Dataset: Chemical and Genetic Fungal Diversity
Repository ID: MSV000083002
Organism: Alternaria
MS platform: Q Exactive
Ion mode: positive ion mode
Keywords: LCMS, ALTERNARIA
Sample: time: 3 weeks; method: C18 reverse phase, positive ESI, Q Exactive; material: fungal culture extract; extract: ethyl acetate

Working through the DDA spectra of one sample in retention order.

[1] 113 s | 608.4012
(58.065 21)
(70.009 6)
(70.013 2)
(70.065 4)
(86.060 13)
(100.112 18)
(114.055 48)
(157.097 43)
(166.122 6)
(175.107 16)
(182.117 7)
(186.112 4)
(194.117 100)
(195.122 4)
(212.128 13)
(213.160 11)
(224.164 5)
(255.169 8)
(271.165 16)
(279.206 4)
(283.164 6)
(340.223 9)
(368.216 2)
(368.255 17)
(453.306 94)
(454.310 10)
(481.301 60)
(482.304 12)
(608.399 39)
Ion C31H54N5O7+, likely [M+H]+ of C31H53N5O7; structure open. Class: Peptidomimetics.
Peaks: 58.065: C3H8N+; 70.065: C4H8N+; 86.060: C4H8NO+; 100.112: C6H14N+; 114.055: C5H8NO2+; 157.097: C7H13N2O2+; 166.122: C10H16NO+; 175.107: C7H15N2O3+; 182.117: C10H16NO2+; 186.112: C9H16NO3+; 194.117: C11H16NO2+; 212.128: C11H18NO3+; 213.160: C11H21N2O2+; 224.164: C13H22NO2+; 255.169: C13H23N2O3+; 271.165: C13H23N2O4+; 279.206: C16H27N2O2+; 283.164: C14H23N2O4+; 340.223: C17H30N3O4+; 368.255: C19H34N3O4+; 453.306: C23H41N4O5+; 481.301: C24H41N4O6+; 608.399: C31H54N5O7+ (precursor)
Possible structures for C31H53N5O7 [M+H]+ (probability): CCC(C)C1NC(=O)C2CCCN2C(=O)C(C(C)CC)OC(=O)CCNC(=O)C(C)N(C)C(=O)C(C(C)CC)N(C)C1=O (7%); CCC(C)C1N=C(O)C2CCCN2C(=O)C(CC(C)C)OC(=O)CCN=C(O)C(C)N(C)C(=O)C(C(C)CC)N(C)C1=O (6%); other (87%)

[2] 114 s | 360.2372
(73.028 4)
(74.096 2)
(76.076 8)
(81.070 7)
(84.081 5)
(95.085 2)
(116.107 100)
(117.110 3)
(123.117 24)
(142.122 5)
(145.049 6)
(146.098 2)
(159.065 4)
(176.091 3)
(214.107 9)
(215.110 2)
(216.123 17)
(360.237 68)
Ion C18H34NO6+, likely [M+H]+ of C18H33NO6; structure open.
Peaks: 76.076: C3H10NO+; 81.070: C6H9+; 84.081: C5H10N+; 116.107: C6H14NO+; 123.117: C9H15+; 142.122: C8H16NO+; 145.049: C6H9O4+; 214.107: C10H16NO4+; 216.123: C10H18NO4+; 360.237: C18H34NO6+ (precursor)

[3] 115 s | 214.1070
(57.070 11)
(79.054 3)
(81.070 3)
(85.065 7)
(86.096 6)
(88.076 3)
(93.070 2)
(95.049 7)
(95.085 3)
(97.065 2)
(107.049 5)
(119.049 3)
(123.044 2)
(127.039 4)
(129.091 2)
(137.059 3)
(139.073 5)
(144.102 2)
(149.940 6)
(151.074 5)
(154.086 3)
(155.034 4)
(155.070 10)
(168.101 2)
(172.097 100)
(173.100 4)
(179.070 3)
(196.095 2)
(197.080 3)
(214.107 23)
The ion is C10H16NO4+.
Peaks: 57.070: C4H9+; 85.065: C5H9O+; 86.096: C5H12N+; 95.049: C6H7O+; 107.049: C7H7O+; 155.070: C8H11O3+ loss of C2H5NO; 172.097: C8H14NO3+ loss of C2H2O; 214.107: C10H16NO4+ (precursor)

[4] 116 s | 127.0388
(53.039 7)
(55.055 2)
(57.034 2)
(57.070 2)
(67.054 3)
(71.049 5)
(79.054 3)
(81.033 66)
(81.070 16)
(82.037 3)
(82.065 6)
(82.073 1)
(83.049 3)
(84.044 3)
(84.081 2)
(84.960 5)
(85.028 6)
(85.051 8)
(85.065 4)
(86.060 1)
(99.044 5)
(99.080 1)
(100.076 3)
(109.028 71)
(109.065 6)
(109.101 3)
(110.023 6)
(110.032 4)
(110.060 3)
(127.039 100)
The ion is C6H7O3+.
Peaks: 53.039: C4H5+ loss of C2H2O3; 71.049: C4H7O+ loss of C2O2; 81.033: C5H5O+ loss of CH2O2; 85.028: C4H5O2+ loss of C2H2O; 99.044: C5H7O2+ loss of CO; 109.028: C6H5O2+ loss of H2O; 127.039: C6H7O3+ (precursor)

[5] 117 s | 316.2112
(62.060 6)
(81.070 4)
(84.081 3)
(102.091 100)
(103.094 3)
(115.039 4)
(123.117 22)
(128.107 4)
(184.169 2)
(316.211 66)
Ion C16H30NO5+, likely [M+H]+ of C16H29NO5; structure open. Class: Fatty Acyls.
Peaks: 62.060: C2H8NO+; 81.070: C6H9+; 102.091: C5H12NO+; 123.117: C9H15+; 316.211: C16H30NO5+ (precursor)
Possible structures for C16H29NO5 [M+H]+ (probability): COC(=O)CCC(=O)OCCN1C(C)(C)CC(O)CC1(C)C (11%); CC1(C)CC(OC(=O)CCCC(=O)O)CC(C)(C)N1CCO (in silico) (3%); COC(=O)CCC(=O)OC1CC(C)(C)N(CCO)C(C)(C)C1 (in silico) (3%); other (83%)

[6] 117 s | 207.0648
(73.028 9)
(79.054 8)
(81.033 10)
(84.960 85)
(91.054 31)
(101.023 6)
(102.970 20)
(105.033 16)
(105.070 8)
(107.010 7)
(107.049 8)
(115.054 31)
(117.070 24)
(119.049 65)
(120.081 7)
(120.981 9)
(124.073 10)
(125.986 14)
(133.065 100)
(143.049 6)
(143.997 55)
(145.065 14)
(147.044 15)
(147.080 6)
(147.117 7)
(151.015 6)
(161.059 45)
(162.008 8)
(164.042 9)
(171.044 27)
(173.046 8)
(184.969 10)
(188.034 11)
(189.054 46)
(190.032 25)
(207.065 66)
The ion is C11H11O4+.
Peaks: 73.028: C3H5O2+; 79.054: C6H7+; 81.033: C5H5O+; 91.054: C7H7+; 101.023: C4H5O3+; 105.033: C7H5O+; 105.070: C8H9+; 107.049: C7H7O+; 115.054: C9H7+ loss of C2H4O4; 117.070: C9H9+ loss of C2H2O4; 119.049: C8H7O+ loss of C3H4O3; 133.065: C9H9O+ loss of C2H2O3; 143.049: C10H7O+ loss of CH2O2 + H2O; 145.065: C10H9O+ loss of CH2O3; 147.044: C9H7O2+ loss of C2H4O2; 161.059: C10H9O2+ loss of CH2O2; 171.044: C11H7O2+ loss of 2 H2O; 189.054: C11H9O3+ loss of H2O; 207.065: C11H11O4+ (precursor)

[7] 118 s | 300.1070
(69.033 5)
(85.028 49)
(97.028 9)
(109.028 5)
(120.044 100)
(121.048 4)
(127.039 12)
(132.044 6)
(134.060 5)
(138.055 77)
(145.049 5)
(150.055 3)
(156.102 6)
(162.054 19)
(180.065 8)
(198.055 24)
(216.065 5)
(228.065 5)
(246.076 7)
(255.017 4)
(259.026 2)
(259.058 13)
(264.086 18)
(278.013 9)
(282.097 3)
Ion C13H18NO7+, likely [M+H]+ of C13H17NO7; structure open.
Peaks: 69.033: C4H5O+; 85.028: C4H5O2+; 97.028: C5H5O2+; 109.028: C6H5O2+; 120.044: C7H6NO+; 127.039: C6H7O3+; 132.044: C8H6NO+; 134.060: C8H8NO+; 138.055: C7H8NO2+; 145.049: C6H9O4+; 156.102: C8H14NO2+; 162.054: C9H8NO2+; 180.065: C9H10NO3+; 198.055: C12H8NO2+; 216.065: C12H10NO3+ loss of CH8O4; 228.065: C13H10NO3+ loss of H8O4; 246.076: C13H12NO4+ loss of 3 H2O; 264.086: C13H14NO5+ loss of 2 H2O
Possible structures for C13H17NO7 [M+H]+ (probability): O=C(O)c1ccccc1NC1OC(CO)C(O)C(O)C1O (36%); anthraniloyl-O-glucose, Nc1ccccc1C(=O)OC1OC(CO)C(O)C(O)C1O (5%); other (59%)

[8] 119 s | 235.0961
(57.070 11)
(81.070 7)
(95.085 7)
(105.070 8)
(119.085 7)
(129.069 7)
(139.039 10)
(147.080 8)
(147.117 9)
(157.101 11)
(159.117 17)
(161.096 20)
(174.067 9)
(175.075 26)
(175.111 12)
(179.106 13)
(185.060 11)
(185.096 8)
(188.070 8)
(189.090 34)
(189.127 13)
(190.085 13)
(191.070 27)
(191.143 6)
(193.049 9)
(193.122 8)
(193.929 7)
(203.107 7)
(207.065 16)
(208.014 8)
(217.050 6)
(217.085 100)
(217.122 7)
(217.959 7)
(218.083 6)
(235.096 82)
The ion is C13H15O4+.
Peaks: 57.070: C4H9+; 81.070: C6H9+; 95.085: C7H11+; 105.070: C8H9+; 119.085: C9H11+; 129.069: C10H9+; 139.039: C7H7O3+ loss of C6H8O; 147.080: C10H11O+ loss of C3H4O3; 147.117: C11H15+ loss of C2O4; 157.101: C12H13+ loss of CH2O4; 161.096: C11H13O+ loss of C2H2O3; 175.075: C11H11O2+ loss of C2H4O2; 179.106: C11H15O2+ loss of C2O2; 185.060: C12H9O2+ loss of CH6O2; 189.090: C12H13O2+ loss of CH2O2; 191.070: C11H11O3+ loss of C2H4O; 193.049: C10H9O4+ loss of C3H6; 207.065: C11H11O4+ loss of C2H4; 217.085: C13H13O3+ loss of H2O; 235.096: C13H15O4+ (precursor)

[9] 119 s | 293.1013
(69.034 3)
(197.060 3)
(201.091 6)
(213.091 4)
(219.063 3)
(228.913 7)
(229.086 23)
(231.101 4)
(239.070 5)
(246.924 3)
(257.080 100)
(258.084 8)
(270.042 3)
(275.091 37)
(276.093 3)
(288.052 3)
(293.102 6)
Neutral formula C15H16O6 ([M+H]+); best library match Altenuene, SMILES COc1cc(O)c2c(c1)C1=CC(O)C(O)CC1(C)OC2=O. Stereochemistry is not determined. (Organoheterocyclic compounds > Benzopyrans).
Peaks: 69.034: C4H5O+; 201.091: C13H13O2+ loss of C2H4O4; 213.091: C14H13O2+ loss of CH4O4; 229.086: C14H13O3+ loss of CH2O2 + H2O; 231.101: C14H15O3+ loss of CH2O3; 239.070: C15H11O3+ loss of 3 H2O; 257.080: C15H13O4+ loss of 2 H2O; 275.091: C15H15O5+ loss of H2O; 293.102: C15H17O6+ (precursor)

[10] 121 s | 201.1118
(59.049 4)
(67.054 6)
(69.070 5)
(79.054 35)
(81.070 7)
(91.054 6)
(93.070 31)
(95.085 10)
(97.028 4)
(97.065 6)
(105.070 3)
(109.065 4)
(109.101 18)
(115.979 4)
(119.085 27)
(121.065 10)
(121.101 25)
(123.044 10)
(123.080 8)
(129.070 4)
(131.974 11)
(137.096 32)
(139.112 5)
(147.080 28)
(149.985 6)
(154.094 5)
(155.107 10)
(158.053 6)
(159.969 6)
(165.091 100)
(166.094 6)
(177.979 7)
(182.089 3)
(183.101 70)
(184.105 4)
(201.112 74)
The ion is C10H17O4+.
Peaks: 67.054: C5H7+; 69.070: C5H9+; 79.054: C6H7+; 81.070: C6H9+; 91.054: C7H7+; 93.070: C7H9+; 95.085: C7H11+; 97.065: C6H9O+; 109.065: C7H9O+ loss of C3H8O3; 109.101: C8H13+ loss of C2H4O4; 119.085: C9H11+ loss of CH6O4; 121.065: C8H9O+ loss of C2H8O3; 123.044: C7H7O2+ loss of C3H10O2; 123.080: C8H11O+ loss of C2H6O3; 137.096: C9H13O+ loss of CH2O2 + H2O; 139.112: C9H15O+ loss of CH2O3; 147.080: C10H11O+ loss of 3 H2O; 155.107: C9H15O2+ loss of CH2O2; 165.091: C10H13O2+ loss of 2 H2O; 183.101: C10H15O3+ loss of H2O; 201.112: C10H17O4+ (precursor)

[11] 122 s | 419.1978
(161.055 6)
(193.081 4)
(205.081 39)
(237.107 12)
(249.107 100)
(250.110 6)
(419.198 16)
Unassigned.

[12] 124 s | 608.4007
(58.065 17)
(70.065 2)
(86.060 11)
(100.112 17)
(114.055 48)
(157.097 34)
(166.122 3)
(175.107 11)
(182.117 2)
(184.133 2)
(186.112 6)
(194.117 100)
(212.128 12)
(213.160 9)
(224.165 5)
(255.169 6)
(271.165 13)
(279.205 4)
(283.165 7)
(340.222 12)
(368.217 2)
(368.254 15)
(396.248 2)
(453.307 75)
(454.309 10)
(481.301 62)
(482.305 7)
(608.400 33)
Ion C31H54N5O7+, likely [M+H]+ of C31H53N5O7; structure open. Class: Peptidomimetics.
Peaks: 58.065: C3H8N+; 86.060: C4H8NO+; 100.112: C6H14N+; 114.055: C5H8NO2+; 157.097: C7H13N2O2+; 175.107: C7H15N2O3+; 186.112: C9H16NO3+; 194.117: C11H16NO2+; 212.128: C11H18NO3+; 213.160: C11H21N2O2+; 224.165: C13H22NO2+; 255.169: C13H23N2O3+; 271.165: C13H23N2O4+; 283.165: C14H23N2O4+; 340.222: C17H30N3O4+; 368.254: C19H34N3O4+; 453.307: C23H41N4O5+; 481.301: C24H41N4O6+; 608.400: C31H54N5O7+ (precursor)
Possible structures for C31H53N5O7 [M+H]+ (probability): CCC(C)C1NC(=O)C2CCCN2C(=O)C(C(C)CC)OC(=O)CCNC(=O)C(C)N(C)C(=O)C(C(C)CC)N(C)C1=O (7%); CCC(C)C1N=C(O)C2CCCN2C(=O)C(CC(C)C)OC(=O)CCN=C(O)C(C)N(C)C(=O)C(C(C)CC)N(C)C1=O (6%); other (87%)

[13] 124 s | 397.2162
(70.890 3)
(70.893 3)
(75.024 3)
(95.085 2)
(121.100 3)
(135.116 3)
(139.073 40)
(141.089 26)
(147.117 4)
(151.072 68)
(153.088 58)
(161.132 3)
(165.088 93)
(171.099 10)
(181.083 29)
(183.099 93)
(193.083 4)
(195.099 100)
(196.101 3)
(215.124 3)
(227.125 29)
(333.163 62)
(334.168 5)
No confident match or formula.

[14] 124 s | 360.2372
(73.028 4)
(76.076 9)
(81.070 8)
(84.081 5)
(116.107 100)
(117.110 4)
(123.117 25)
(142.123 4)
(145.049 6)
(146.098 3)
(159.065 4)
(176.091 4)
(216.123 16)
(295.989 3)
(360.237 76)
Ion C18H34NO6+, likely [M+H]+ of C18H33NO6; structure open.
Peaks: 76.076: C3H10NO+; 81.070: C6H9+; 84.081: C5H10N+; 116.107: C6H14NO+; 123.117: C9H15+; 142.123: C8H16NO+; 145.049: C6H9O4+; 216.123: C10H18NO4+; 360.237: C18H34NO6+ (precursor)

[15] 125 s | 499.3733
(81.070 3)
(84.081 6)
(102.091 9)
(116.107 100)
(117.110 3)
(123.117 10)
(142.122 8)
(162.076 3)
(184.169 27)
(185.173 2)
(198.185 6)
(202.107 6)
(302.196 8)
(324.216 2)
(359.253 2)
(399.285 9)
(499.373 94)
Ion C27H51N2O6+, likely [M+H]+ of C27H50N2O6; structure open.
Peaks: 84.081: C5H10N+; 102.091: C5H12NO+; 116.107: C6H14NO+; 123.117: C9H15+; 142.122: C8H16NO+; 184.169: C11H22NO+; 198.185: C12H24NO+; 202.107: C9H16NO4+; 302.196: C15H28NO5+; 399.285: C21H39N2O5+; 499.373: C27H51N2O6+ (precursor)

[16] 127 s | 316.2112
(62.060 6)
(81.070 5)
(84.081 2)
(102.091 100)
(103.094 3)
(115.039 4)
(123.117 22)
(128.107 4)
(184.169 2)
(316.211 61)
Ion C16H30NO5+, likely [M+H]+ of C16H29NO5; structure open. Class: Fatty Acyls.
Peaks: 62.060: C2H8NO+; 81.070: C6H9+; 102.091: C5H12NO+; 123.117: C9H15+; 316.211: C16H30NO5+ (precursor)
Possible structures for C16H29NO5 [M+H]+ (probability): COC(=O)CCC(=O)OCCN1C(C)(C)CC(O)CC1(C)C (11%); CC1(C)CC(OC(=O)CCCC(=O)O)CC(C)(C)N1CCO (in silico) (3%); COC(=O)CCC(=O)OC1CC(C)(C)N(CCO)C(C)(C)C1 (in silico) (3%); other (83%)

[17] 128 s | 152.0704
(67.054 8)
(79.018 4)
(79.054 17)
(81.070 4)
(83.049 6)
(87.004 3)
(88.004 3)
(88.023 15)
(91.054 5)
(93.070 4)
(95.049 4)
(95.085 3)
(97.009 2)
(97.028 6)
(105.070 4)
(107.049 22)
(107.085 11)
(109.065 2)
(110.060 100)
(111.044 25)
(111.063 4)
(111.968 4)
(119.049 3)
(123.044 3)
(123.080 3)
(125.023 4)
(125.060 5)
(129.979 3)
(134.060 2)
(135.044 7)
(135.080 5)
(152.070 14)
The ion is C8H10NO2+.
Peaks: 67.054: C5H7+ loss of C3H3NO2; 79.018: C5H3O+ loss of C3H7NO; 79.054: C6H7+ loss of C2H3NO2; 81.070: C6H9+ loss of C2HNO2; 83.049: C5H7O+ loss of C3H3NO; 91.054: C7H7+ loss of CH3NO2; 93.070: C7H9+ loss of CHNO2; 95.049: C6H7O+ loss of C2H3NO; 97.028: C5H5O2+ loss of C3H5N; 107.049: C7H7O+ loss of CH3NO; 110.060: C6H8NO+ loss of C2H2O; 111.044: C6H7O2+ loss of C2H3N; 125.060: C7H9O2+ loss of HCN; 135.044: C8H7O2+ loss of NH3; 152.070: C8H10NO2+ (precursor)

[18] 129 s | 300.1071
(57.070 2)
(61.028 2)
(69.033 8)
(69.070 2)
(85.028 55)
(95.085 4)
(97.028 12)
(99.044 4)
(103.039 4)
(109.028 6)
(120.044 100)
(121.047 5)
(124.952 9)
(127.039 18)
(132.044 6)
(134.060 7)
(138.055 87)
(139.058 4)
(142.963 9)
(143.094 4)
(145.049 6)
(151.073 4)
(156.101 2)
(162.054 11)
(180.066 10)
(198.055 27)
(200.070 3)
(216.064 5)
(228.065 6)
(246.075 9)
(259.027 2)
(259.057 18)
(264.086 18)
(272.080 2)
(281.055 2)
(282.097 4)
Ion C13H18NO7+, likely [M+H]+ of C13H17NO7; structure open.
Peaks: 69.033: C4H5O+; 85.028: C4H5O2+; 97.028: C5H5O2+; 109.028: C6H5O2+; 120.044: C7H6NO+; 127.039: C6H7O3+; 132.044: C8H6NO+; 134.060: C8H8NO+; 138.055: C7H8NO2+; 145.049: C6H9O4+; 162.054: C9H8NO2+; 180.066: C9H10NO3+; 198.055: C12H8NO2+; 216.064: C12H10NO3+ loss of CH8O4; 228.065: C13H10NO3+ loss of H8O4; 246.075: C13H12NO4+ loss of 3 H2O; 264.086: C13H14NO5+ loss of 2 H2O
Possible structures for C13H17NO7 [M+H]+ (probability): O=C(O)c1ccccc1NC1OC(CO)C(O)C(O)C1O (36%); anthraniloyl-O-glucose, Nc1ccccc1C(=O)OC1OC(CO)C(O)C(O)C1O (5%); other (59%)
